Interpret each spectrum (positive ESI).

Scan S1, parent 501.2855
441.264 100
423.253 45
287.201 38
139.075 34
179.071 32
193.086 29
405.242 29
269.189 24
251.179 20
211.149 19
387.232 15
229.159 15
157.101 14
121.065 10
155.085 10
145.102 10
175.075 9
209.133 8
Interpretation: Composition C29H41O7+; not identified further. (p = 0.99). Retention 5.9 min.
Assigned peaks: 121.065 C8H9O+ | 139.075 C8H11O2+ | 145.102 C11H13+ | 155.085 C12H11+ | 157.101 C12H13+ | 175.075 C11H11O2+ | 179.071 C10H11O3+ | 193.086 C11H13O3+ | 209.133 C16H17+ | 211.149 C16H19+ | 229.159 C16H21O+ | 251.179 C19H23+ | 287.201 C19H27O2+ | 387.232 C27H31O2+ loss of C2H10O5 | 405.242 C27H33O3+ loss of C2H8O4 | 423.253 C27H35O4+ loss of C2H6O3 | 441.264 C27H37O5+ loss of C2H4O2

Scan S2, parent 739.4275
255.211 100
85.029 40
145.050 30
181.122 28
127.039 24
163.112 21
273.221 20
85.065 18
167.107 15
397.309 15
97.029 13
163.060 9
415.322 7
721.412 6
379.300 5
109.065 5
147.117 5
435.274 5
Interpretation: Composition C39H63O13+; not identified further. (p = 0.99). Retention 5.8 min.
Assigned peaks: 85.029 C4H5O2+ | 85.065 C5H9O+ | 97.029 C5H5O2+ | 109.065 C7H9O+ | 127.039 C6H7O3+ | 145.050 C6H9O4+ | 147.117 C11H15+ | 163.060 C6H11O5+ | 163.112 C11H15O+ | 167.107 C10H15O2+ | 181.122 C11H17O2+ | 255.211 C19H27+ | 273.221 C19H29O+ | 379.300 C27H39O+ | 397.309 C27H41O2+ | 415.322 C27H43O3+ | 435.274 C25H39O6+

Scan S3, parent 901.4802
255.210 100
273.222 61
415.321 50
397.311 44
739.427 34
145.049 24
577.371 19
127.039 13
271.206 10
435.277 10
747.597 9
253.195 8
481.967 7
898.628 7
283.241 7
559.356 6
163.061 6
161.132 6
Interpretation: Composition C45H73O18+; not identified further. Class: Steroids and steroid derivatives. (p = 1.00). Retention 5.6 min.
Assigned peaks: 127.039 C6H7O3+ | 145.049 C6H9O4+ | 161.132 C12H17+ | 163.061 C6H11O5+ | 253.195 C19H25+ | 255.210 C19H27+ | 271.206 C19H27O+ | 273.222 C19H29O+ | 283.241 C21H31+ | 397.311 C27H41O2+ | 415.321 C27H43O3+ | 435.277 C25H39O6+ | 739.427 C39H63O13+ loss of C6H10O5
Structure candidates, most likely first: C=C(CCC1=C(C)C2C(CC3C4CCC5CC(OC6OC(CO)C(O)C(O)C6OC6OC(CO)C(O)C(O)C6O)CCC5(C)C4CCC32C)O1)COC1OC(CO)C(O)C(O)C1O as [M+H]+: 0.08 | C=C(CCC1(O)OC2CC3C4CCC5CC(OC6OC(CO)C(OC7OC(CO)C(O)C(O)C7O)C(O)C6O)CCC5(C)C4CCC3(C)C2C1C)COC1OC(CO)C(O)C(O)C1O as [M+H-H2O]+: 0.04 | something else: 0.88

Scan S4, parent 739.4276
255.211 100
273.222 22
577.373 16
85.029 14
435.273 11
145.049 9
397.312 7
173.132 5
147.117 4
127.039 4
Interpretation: Composition C39H63O13+; not identified further. (p = 0.99). Retention 5.8 min.
Assigned peaks: 85.029 C4H5O2+ | 127.039 C6H7O3+ | 145.049 C6H9O4+ | 147.117 C11H15+ | 173.132 C13H17+ | 255.211 C19H27+ | 273.222 C19H29O+ | 397.312 C27H41O2+ | 435.273 C25H39O6+ | 577.373 C33H53O8+ loss of C6H10O5

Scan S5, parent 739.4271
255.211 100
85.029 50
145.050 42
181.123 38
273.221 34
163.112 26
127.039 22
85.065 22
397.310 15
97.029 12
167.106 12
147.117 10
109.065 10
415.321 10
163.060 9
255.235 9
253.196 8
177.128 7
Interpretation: Composition C39H63O13+; not identified further. (p = 0.99). Retention 5.9 min.
Assigned peaks: 85.029 C4H5O2+ | 85.065 C5H9O+ | 97.029 C5H5O2+ | 109.065 C7H9O+ | 127.039 C6H7O3+ | 145.050 C6H9O4+ | 147.117 C11H15+ | 163.060 C6H11O5+ | 163.112 C11H15O+ | 167.106 C10H15O2+ | 177.128 C12H17O+ | 181.123 C11H17O2+ | 253.196 C19H25+ | 255.211 C19H27+ | 273.221 C19H29O+ | 397.310 C27H41O2+ | 415.321 C27H43O3+

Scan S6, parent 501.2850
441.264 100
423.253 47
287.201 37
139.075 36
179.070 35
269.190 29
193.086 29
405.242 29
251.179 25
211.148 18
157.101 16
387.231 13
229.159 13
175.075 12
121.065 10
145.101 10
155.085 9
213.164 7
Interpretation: Composition C29H41O7+; not identified further. (p = 0.99). Retention 6.0 min.
Assigned peaks: 121.065 C8H9O+ | 139.075 C8H11O2+ | 145.101 C11H13+ | 155.085 C12H11+ | 157.101 C12H13+ | 175.075 C11H11O2+ | 179.070 C10H11O3+ | 193.086 C11H13O3+ | 211.148 C16H19+ | 213.164 C16H21+ | 229.159 C16H21O+ | 251.179 C19H23+ | 269.190 C19H25O+ | 287.201 C19H27O2+ | 387.231 C27H31O2+ loss of C2H10O5 | 405.242 C27H33O3+ loss of C2H8O4 | 423.253 C27H35O4+ loss of C2H6O3 | 441.264 C27H37O5+ loss of C2H4O2

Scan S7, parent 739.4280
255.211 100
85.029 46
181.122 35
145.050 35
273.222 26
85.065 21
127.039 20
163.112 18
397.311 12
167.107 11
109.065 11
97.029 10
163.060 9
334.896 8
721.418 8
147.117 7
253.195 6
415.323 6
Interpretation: Composition C39H63O13+; not identified further. Class: Steroids and steroid derivatives. (p = 0.99). Retention 5.9 min.
Assigned peaks: 85.029 C4H5O2+ | 85.065 C5H9O+ | 97.029 C5H5O2+ | 109.065 C7H9O+ | 127.039 C6H7O3+ | 145.050 C6H9O4+ | 147.117 C11H15+ | 163.060 C6H11O5+ | 163.112 C11H15O+ | 167.107 C10H15O2+ | 181.122 C11H17O2+ | 253.195 C19H25+ | 255.211 C19H27+ | 273.222 C19H29O+ | 397.311 C27H41O2+ | 415.323 C27H43O3+ | 721.418 C39H61O12+ loss of H2O

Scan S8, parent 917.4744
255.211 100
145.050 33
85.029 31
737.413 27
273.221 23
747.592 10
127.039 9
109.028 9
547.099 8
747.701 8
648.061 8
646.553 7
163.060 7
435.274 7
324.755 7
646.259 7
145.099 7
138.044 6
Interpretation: Composition C45H73O19+; not identified further. Class: Steroids and steroid derivatives. (p = 0.98). Retention 5.6 min.
Assigned peaks: 85.029 C4H5O2+ | 109.028 C6H5O2+ | 127.039 C6H7O3+ | 145.050 C6H9O4+ | 163.060 C6H11O5+ | 255.211 C19H27+ | 273.221 C19H29O+ | 435.274 C25H39O6+ | 737.413 C39H61O13+ loss of C6H12O6

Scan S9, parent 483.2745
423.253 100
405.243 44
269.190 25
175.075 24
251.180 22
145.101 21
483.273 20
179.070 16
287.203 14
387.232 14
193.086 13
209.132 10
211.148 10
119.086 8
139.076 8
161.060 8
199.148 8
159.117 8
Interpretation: Composition C29H39O6+; not identified further. (p = 0.94). Retention 6.0 min.
Assigned peaks: 119.086 C9H11+ | 139.076 C8H11O2+ | 145.101 C11H13+ | 159.117 C12H15+ | 161.060 C10H9O2+ | 175.075 C11H11O2+ | 179.070 C10H11O3+ | 193.086 C11H13O3+ | 199.148 C15H19+ | 209.132 C16H17+ | 211.148 C16H19+ | 251.180 C19H23+ | 269.190 C19H25O+ | 387.232 C27H31O2+ loss of C2H8O4 | 405.243 C27H33O3+ loss of C2H6O3 | 423.253 C27H35O4+ loss of C2H4O2 | 483.273 C29H39O6+ (precursor)

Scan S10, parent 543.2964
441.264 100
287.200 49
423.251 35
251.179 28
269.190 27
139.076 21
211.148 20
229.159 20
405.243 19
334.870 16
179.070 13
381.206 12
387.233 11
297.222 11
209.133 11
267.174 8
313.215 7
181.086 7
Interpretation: Composition C31H43O8+; not identified further. (p = 0.95). Retention 5.8 min.
Assigned peaks: 139.076 C8H11O2+ | 179.070 C10H11O3+ | 181.086 C10H13O3+ | 209.133 C16H17+ | 211.148 C16H19+ | 229.159 C16H21O+ | 251.179 C19H23+ | 267.174 C19H23O+ | 269.190 C19H25O+ | 287.200 C19H27O2+ | 297.222 C21H29O+ | 313.215 C21H29O2+ | 381.206 C24H29O4+ loss of C7H14O4 | 405.243 C27H33O3+ loss of C4H10O5 | 441.264 C27H37O5+ loss of C4H6O3

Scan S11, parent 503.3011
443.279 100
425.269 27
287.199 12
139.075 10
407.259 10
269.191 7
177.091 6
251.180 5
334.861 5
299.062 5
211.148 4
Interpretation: Composition C29H43O7+; not identified further. (p = 0.98). Retention 5.8 min.
Assigned peaks: 139.075 C8H11O2+ | 177.091 C11H13O2+ | 211.148 C16H19+ | 251.180 C19H23+ | 269.191 C19H25O+ | 407.259 C27H35O3+ loss of C2H8O4 | 425.269 C27H37O4+ loss of C2H6O3 | 443.279 C27H39O5+ loss of C2H4O2

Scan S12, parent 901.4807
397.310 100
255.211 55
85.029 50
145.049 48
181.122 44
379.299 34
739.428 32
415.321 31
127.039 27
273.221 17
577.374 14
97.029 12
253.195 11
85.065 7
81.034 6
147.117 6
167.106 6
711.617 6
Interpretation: Composition C45H73O18+; not identified further. (p = 1.00). Retention 5.9 min.
Assigned peaks: 81.034 C5H5O+ | 85.029 C4H5O2+ | 85.065 C5H9O+ | 97.029 C5H5O2+ | 127.039 C6H7O3+ | 145.049 C6H9O4+ | 147.117 C11H15+ | 167.106 C10H15O2+ | 181.122 C11H17O2+ | 253.195 C19H25+ | 255.211 C19H27+ | 273.221 C19H29O+ | 379.299 C27H39O+ | 397.310 C27H41O2+ | 415.321 C27H43O3+ | 577.374 C33H53O8+ | 739.428 C39H63O13+ loss of C6H10O5

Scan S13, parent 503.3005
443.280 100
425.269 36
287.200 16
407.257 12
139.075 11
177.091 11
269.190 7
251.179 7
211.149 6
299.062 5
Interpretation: Composition C29H43O7+; not identified further. (p = 0.98). Retention 5.6 min.
Assigned peaks: 139.075 C8H11O2+ | 177.091 C11H13O2+ | 211.149 C16H19+ | 251.179 C19H23+ | 269.190 C19H25O+ | 287.200 C19H27O2+ | 407.257 C27H35O3+ loss of C2H8O4 | 425.269 C27H37O4+ loss of C2H6O3 | 443.280 C27H39O5+ loss of C2H4O2

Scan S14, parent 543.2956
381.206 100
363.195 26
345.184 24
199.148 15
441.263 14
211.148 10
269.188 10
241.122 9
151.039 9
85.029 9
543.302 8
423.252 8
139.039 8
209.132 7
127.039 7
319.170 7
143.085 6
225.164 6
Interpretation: Composition C31H43O8+; not identified further. Class: Steroids and steroid derivatives. (p = 0.95). Retention 6.0 min.
Assigned peaks: 85.029 C4H5O2+ | 127.039 C6H7O3+ | 139.039 C7H7O3+ | 143.085 C11H11+ | 151.039 C8H7O3+ | 199.148 C15H19+ | 209.132 C16H17+ | 211.148 C16H19+ | 225.164 C17H21+ | 241.122 C16H17O2+ | 319.170 C22H23O2+ | 363.195 C24H27O3+ loss of C7H16O5 | 381.206 C24H29O4+ loss of C7H14O4 | 423.252 C27H35O4+ loss of C4H8O4 | 441.263 C27H37O5+ loss of C4H6O3 | 543.302 C31H43O8+ (precursor)

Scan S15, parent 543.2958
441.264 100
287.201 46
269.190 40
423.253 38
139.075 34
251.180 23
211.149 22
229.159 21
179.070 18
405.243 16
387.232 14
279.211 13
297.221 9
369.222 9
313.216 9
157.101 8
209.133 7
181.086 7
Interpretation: Composition C31H43O8+; not identified further. (p = 0.95). Retention 6.0 min.
Assigned peaks: 139.075 C8H11O2+ | 157.101 C12H13+ | 179.070 C10H11O3+ | 181.086 C10H13O3+ | 209.133 C16H17+ | 211.149 C16H19+ | 229.159 C16H21O+ | 251.180 C19H23+ | 269.190 C19H25O+ | 279.211 C21H27+ | 287.201 C19H27O2+ | 297.221 C21H29O+ | 313.216 C21H29O2+ | 405.243 C27H33O3+ loss of C4H10O5 | 423.253 C27H35O4+ loss of C4H8O4 | 441.264 C27H37O5+ loss of C4H6O3

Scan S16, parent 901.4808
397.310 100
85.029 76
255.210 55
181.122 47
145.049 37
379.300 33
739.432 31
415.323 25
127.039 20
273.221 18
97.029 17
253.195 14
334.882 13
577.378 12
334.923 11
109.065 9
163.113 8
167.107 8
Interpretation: Composition C45H73O18+; not identified further. Class: Steroids and steroid derivatives. (p = 1.00). Retention 5.8 min.
Assigned peaks: 85.029 C4H5O2+ | 97.029 C5H5O2+ | 109.065 C7H9O+ | 127.039 C6H7O3+ | 145.049 C6H9O4+ | 163.113 C11H15O+ | 167.107 C10H15O2+ | 181.122 C11H17O2+ | 253.195 C19H25+ | 255.210 C19H27+ | 273.221 C19H29O+ | 379.300 C27H39O+ | 397.310 C27H41O2+

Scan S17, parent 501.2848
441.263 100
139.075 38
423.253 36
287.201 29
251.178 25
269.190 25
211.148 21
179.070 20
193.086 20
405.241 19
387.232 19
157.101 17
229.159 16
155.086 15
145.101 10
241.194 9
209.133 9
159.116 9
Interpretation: Composition C29H41O7+; not identified further. (p = 0.99). Retention 6.0 min.
Assigned peaks: 139.075 C8H11O2+ | 145.101 C11H13+ | 155.086 C12H11+ | 157.101 C12H13+ | 159.116 C12H15+ | 179.070 C10H11O3+ | 193.086 C11H13O3+ | 209.133 C16H17+ | 211.148 C16H19+ | 229.159 C16H21O+ | 269.190 C19H25O+ | 287.201 C19H27O2+ | 387.232 C27H31O2+ loss of C2H10O5 | 405.241 C27H33O3+ loss of C2H8O4 | 423.253 C27H35O4+ loss of C2H6O3 | 441.263 C27H37O5+ loss of C2H4O2

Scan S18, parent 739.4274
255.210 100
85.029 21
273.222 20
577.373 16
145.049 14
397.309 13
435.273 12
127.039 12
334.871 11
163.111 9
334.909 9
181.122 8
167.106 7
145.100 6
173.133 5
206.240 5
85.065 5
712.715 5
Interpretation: Composition C39H63O13+; not identified further. (p = 0.99). Retention 5.8 min.
Assigned peaks: 85.029 C4H5O2+ | 85.065 C5H9O+ | 127.039 C6H7O3+ | 145.049 C6H9O4+ | 163.111 C11H15O+ | 167.106 C10H15O2+ | 173.133 C13H17+ | 181.122 C11H17O2+ | 255.210 C19H27+ | 273.222 C19H29O+ | 397.309 C27H41O2+ | 435.273 C25H39O6+ | 577.373 C33H53O8+ loss of C6H10O5

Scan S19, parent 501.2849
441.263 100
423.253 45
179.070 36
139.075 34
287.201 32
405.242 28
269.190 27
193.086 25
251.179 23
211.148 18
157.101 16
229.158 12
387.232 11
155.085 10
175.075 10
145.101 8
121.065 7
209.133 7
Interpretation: Composition C29H41O7+; not identified further. (p = 0.99). Retention 6.0 min.
Assigned peaks: 121.065 C8H9O+ | 139.075 C8H11O2+ | 145.101 C11H13+ | 155.085 C12H11+ | 157.101 C12H13+ | 175.075 C11H11O2+ | 179.070 C10H11O3+ | 193.086 C11H13O3+ | 209.133 C16H17+ | 211.148 C16H19+ | 229.158 C16H21O+ | 251.179 C19H23+ | 269.190 C19H25O+ | 287.201 C19H27O2+ | 387.232 C27H31O2+ loss of C2H10O5 | 405.242 C27H33O3+ loss of C2H8O4 | 423.253 C27H35O4+ loss of C2H6O3 | 441.263 C27H37O5+ loss of C2H4O2

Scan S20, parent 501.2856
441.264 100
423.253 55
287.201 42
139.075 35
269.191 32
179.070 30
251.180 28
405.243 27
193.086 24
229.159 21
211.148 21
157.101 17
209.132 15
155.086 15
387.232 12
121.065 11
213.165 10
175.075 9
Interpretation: Composition C29H41O7+; not identified further. (p = 0.99). Retention 5.9 min.
Assigned peaks: 121.065 C8H9O+ | 139.075 C8H11O2+ | 155.086 C12H11+ | 157.101 C12H13+ | 175.075 C11H11O2+ | 179.070 C10H11O3+ | 193.086 C11H13O3+ | 209.132 C16H17+ | 211.148 C16H19+ | 213.165 C16H21+ | 229.159 C16H21O+ | 251.180 C19H23+ | 269.191 C19H25O+ | 287.201 C19H27O2+ | 387.232 C27H31O2+ loss of C2H10O5 | 405.243 C27H33O3+ loss of C2H8O4 | 423.253 C27H35O4+ loss of C2H6O3 | 441.264 C27H37O5+ loss of C2H4O2

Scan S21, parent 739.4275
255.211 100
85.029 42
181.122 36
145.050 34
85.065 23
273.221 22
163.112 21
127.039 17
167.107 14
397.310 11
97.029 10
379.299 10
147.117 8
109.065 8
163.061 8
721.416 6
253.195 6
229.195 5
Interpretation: Composition C39H63O13+; not identified further. Class: Steroids and steroid derivatives. (p = 0.99). Retention 5.9 min.
Assigned peaks: 85.029 C4H5O2+ | 85.065 C5H9O+ | 97.029 C5H5O2+ | 109.065 C7H9O+ | 127.039 C6H7O3+ | 145.050 C6H9O4+ | 147.117 C11H15+ | 163.061 C6H11O5+ | 163.112 C11H15O+ | 167.107 C10H15O2+ | 181.122 C11H17O2+ | 229.195 C17H25+ | 253.195 C19H25+ | 255.211 C19H27+ | 273.221 C19H29O+ | 379.299 C27H39O+ | 397.310 C27H41O2+ | 721.416 C39H61O12+ loss of H2O

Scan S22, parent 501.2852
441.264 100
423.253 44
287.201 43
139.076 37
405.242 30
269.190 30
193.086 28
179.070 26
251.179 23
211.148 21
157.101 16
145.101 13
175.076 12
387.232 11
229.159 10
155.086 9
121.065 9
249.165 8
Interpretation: Composition C29H41O7+; not identified further. (p = 0.99). Retention 5.6 min.
Assigned peaks: 121.065 C8H9O+ | 139.076 C8H11O2+ | 145.101 C11H13+ | 155.086 C12H11+ | 157.101 C12H13+ | 175.076 C11H11O2+ | 179.070 C10H11O3+ | 193.086 C11H13O3+ | 211.148 C16H19+ | 229.159 C16H21O+ | 249.165 C19H21+ | 251.179 C19H23+ | 269.190 C19H25O+ | 287.201 C19H27O2+ | 387.232 C27H31O2+ loss of C2H10O5 | 405.242 C27H33O3+ loss of C2H8O4 | 423.253 C27H35O4+ loss of C2H6O3 | 441.264 C27H37O5+ loss of C2H4O2

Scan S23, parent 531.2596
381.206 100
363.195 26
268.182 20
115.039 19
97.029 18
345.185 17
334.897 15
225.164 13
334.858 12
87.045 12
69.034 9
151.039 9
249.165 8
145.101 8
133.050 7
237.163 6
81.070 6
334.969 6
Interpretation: Composition C29H39O9+; not identified further. Class: Steroids and steroid derivatives. (p = 0.94). Retention 5.9 min.
Assigned peaks: 69.034 C4H5O+ | 81.070 C6H9+ | 87.045 C4H7O2+ | 97.029 C5H5O2+ | 115.039 C5H7O3+ | 133.050 C5H9O4+ | 145.101 C11H13+ | 151.039 C8H7O3+ | 225.164 C17H21+ | 237.163 C18H21+ | 268.182 C19H24O+• | 363.195 C24H27O3+ loss of C5H12O6 | 381.206 C24H29O4+ loss of C5H10O5

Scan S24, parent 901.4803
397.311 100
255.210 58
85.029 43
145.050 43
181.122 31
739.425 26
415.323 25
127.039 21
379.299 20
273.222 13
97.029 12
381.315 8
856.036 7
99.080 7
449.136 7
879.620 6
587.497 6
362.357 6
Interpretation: Composition C45H73O18+; not identified further. Class: Steroids and steroid derivatives. (p = 1.00). Retention 5.9 min.
Assigned peaks: 85.029 C4H5O2+ | 97.029 C5H5O2+ | 99.080 C6H11O+ | 127.039 C6H7O3+ | 145.050 C6H9O4+ | 181.122 C11H17O2+ | 255.210 C19H27+ | 273.222 C19H29O+ | 379.299 C27H39O+ | 381.315 C27H41O+ | 397.311 C27H41O2+ | 415.323 C27H43O3+ | 449.136 C29H21O5+ | 739.425 C39H63O13+ loss of C6H10O5

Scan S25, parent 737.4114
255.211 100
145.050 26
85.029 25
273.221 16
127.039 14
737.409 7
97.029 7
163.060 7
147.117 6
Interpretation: Composition C39H61O13+; not identified further. Class: Steroids and steroid derivatives. (p = 0.98). Retention 5.6 min.
Assigned peaks: 85.029 C4H5O2+ | 97.029 C5H5O2+ | 127.039 C6H7O3+ | 145.050 C6H9O4+ | 147.117 C11H15+ | 163.060 C6H11O5+ | 255.211 C19H27+ | 273.221 C19H29O+ | 737.409 C39H61O13+ (precursor)

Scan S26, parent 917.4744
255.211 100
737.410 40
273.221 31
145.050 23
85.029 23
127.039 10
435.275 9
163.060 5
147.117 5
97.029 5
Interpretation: Composition C45H73O19+; not identified further. (p = 0.98). Retention 5.6 min.
Assigned peaks: 85.029 C4H5O2+ | 97.029 C5H5O2+ | 127.039 C6H7O3+ | 145.050 C6H9O4+ | 147.117 C11H15+ | 163.060 C6H11O5+ | 255.211 C19H27+ | 273.221 C19H29O+ | 435.275 C25H39O6+ | 737.410 C39H61O13+ loss of C6H12O6

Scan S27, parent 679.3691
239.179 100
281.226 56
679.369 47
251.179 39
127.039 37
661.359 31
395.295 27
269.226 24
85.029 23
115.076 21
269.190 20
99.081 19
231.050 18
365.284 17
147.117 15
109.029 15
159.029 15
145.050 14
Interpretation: Composition C36H55O12+; not identified further. (p = 0.95). Retention 5.6 min.
Assigned peaks: 85.029 C4H5O2+ | 99.081 C6H11O+ | 109.029 C6H5O2+ | 115.076 C6H11O2+ | 127.039 C6H7O3+ | 145.050 C6H9O4+ | 147.117 C11H15+ | 159.029 C6H7O5+ | 231.050 C9H11O7+ | 239.179 C18H23+ | 251.179 C19H23+ | 269.190 C19H25O+ | 269.226 C20H29+ | 281.226 C21H29+ | 365.284 C26H37O+ | 395.295 C27H39O2+ | 661.359 C36H53O11+ loss of H2O | 679.369 C36H55O12+ (precursor)

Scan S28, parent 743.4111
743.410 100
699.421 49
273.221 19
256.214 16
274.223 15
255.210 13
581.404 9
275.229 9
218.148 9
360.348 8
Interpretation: Unassigned. Retention 5.6 min.

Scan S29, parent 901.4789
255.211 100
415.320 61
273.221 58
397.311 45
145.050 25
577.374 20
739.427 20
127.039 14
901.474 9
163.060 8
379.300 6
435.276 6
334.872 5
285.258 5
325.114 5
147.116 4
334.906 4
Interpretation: Composition C45H73O18+; not identified further. Class: Steroids and steroid derivatives. (p = 1.00). Retention 5.6 min.
Assigned peaks: 127.039 C6H7O3+ | 145.050 C6H9O4+ | 147.116 C11H15+ | 163.060 C6H11O5+ | 255.211 C19H27+ | 273.221 C19H29O+ | 285.258 C21H33+ | 325.114 C12H21O10+ | 379.300 C27H39O+ | 397.311 C27H41O2+ | 415.320 C27H43O3+ | 435.276 C25H39O6+ | 577.374 C33H53O8+ | 739.427 C39H63O13+ loss of C6H10O5 | 901.474 C45H73O18+ (precursor)
Structure candidates, most likely first: C=C(CCC1=C(C)C2C(CC3C4CCC5CC(OC6OC(CO)C(O)C(O)C6OC6OC(CO)C(O)C(O)C6O)CCC5(C)C4CCC32C)O1)COC1OC(CO)C(O)C(O)C1O as [M+H]+: 0.08 | C=C(CCC1(O)OC2CC3C4CCC5CC(OC6OC(CO)C(OC7OC(CO)C(O)C(O)C7O)C(O)C6O)CCC5(C)C4CCC3(C)C2C1C)COC1OC(CO)C(O)C(O)C1O as [M+H-H2O]+: 0.04 | something else: 0.88

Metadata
Species: Gaultheria procumbens
MS platform: Orbitrap Fusion
Run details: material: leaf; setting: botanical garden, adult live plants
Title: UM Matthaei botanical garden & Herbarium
